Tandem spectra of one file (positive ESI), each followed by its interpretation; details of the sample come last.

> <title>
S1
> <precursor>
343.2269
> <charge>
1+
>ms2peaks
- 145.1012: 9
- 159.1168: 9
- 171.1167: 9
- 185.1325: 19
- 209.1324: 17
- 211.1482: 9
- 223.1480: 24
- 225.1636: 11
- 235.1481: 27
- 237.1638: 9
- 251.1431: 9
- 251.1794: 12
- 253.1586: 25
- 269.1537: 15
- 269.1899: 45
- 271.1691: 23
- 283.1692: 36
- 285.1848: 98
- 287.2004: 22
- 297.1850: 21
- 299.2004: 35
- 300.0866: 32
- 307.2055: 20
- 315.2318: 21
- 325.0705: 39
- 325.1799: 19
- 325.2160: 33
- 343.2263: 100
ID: Ion formula C22H31O3+; adduct and structure open. Estimated probability 1.00. It comes off at 1909 s.
Peaks: 145.1012 C11H13+ loss of C11H18O3 | 159.1168 C12H15+ loss of C10H16O3 | 171.1167 C13H15+ loss of C9H16O3 | 185.1325 C14H17+ loss of C8H14O3 | 209.1324 C16H17+ loss of C6H14O3 | 211.1482 C16H19+ loss of C6H12O3 | 223.1480 C17H19+ loss of C5H12O3 | 225.1636 C17H21+ loss of C5H10O3 | 237.1638 C18H21+ loss of C4H10O3 | 251.1794 C19H23+ loss of C3H8O3 | 253.1586 C18H21O+ loss of C4H10O2 | 269.1537 C18H21O2+ loss of C4H10O | 269.1899 C19H25O+ loss of C3H6O2 | 271.1691 C18H23O2+ loss of C4H8O | 283.1692 C19H23O2+ loss of C3H8O | 285.1848 C19H25O2+ loss of C3H6O | 287.2004 C19H27O2+ loss of C3H4O | 297.1850 C20H25O2+ loss of C2H6O | 299.2004 C20H27O2+ loss of C2H4O | 307.2055 C22H27O+ loss of 2 H2O | 315.2318 C21H31O2+ loss of CO | 325.2160 C22H29O2+ loss of H2O | 343.2263 C22H31O3+ (precursor)

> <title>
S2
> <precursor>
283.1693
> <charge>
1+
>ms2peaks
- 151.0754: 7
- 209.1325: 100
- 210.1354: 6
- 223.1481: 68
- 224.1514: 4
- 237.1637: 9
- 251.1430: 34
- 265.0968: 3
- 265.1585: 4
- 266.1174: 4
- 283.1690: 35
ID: Ion formula C19H23O2+; adduct and structure open. Estimated probability 1.00. It comes off at 1909 s.
Peaks: 151.0754 C9H11O2+ loss of C10H12 | 209.1325 C16H17+ loss of C3H6O2 | 223.1481 C17H19+ loss of C2H4O2 | 237.1637 C18H21+ loss of CH2O2 | 251.1430 C18H19O+ loss of CH4O | 265.1585 C19H21O+ loss of H2O | 283.1690 C19H23O2+ (precursor)

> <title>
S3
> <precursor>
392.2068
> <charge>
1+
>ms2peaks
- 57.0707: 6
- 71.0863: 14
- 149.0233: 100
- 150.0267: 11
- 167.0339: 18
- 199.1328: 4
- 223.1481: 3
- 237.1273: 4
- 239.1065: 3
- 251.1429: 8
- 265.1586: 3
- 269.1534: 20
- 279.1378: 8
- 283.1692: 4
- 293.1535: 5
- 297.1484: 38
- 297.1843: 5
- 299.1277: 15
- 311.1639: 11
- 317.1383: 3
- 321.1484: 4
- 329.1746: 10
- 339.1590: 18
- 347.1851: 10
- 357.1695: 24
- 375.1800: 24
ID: Ion C21H30NO6+, likely [M+NH4]+ of C21H26O6; structure open. Estimated probability 0.93. It comes off at 1910 s.
Peaks: 57.0707 C4H9+ | 71.0863 C5H11+ | 149.0233 C8H5O3+ | 167.0339 C8H7O4+ | 199.1328 C11H19O3+ loss of C10H11NO3 | 251.1429 C18H19O+ loss of C3H11NO5 | 269.1534 C18H21O2+ loss of C3H9NO4 | 279.1378 C19H19O2+ loss of C2H11NO4 | 293.1535 C20H21O2+ loss of CH9NO4 | 297.1484 C19H21O3+ loss of C2H9NO3 | 297.1843 C20H25O2+ loss of CH5NO4 | 299.1277 C18H19O4+ loss of C3H11NO2 | 311.1639 C20H23O3+ loss of CH7NO3 | 329.1746 C20H25O4+ loss of CH5NO2 | 339.1590 C21H23O4+ loss of 2 H2O + NH3 | 347.1851 C20H27O5+ loss of CH3NO | 357.1695 C21H25O5+ loss of H2O + NH3 | 375.1800 C21H27O6+ loss of NH3

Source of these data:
Organism or sample type: Aspergillus nidulans
Acquired on: Q Exactive
Preparation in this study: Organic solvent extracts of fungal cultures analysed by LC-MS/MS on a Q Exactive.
Sample: genotype: wild type; strain: FGSC A4; extract: organic solvent extract
Study: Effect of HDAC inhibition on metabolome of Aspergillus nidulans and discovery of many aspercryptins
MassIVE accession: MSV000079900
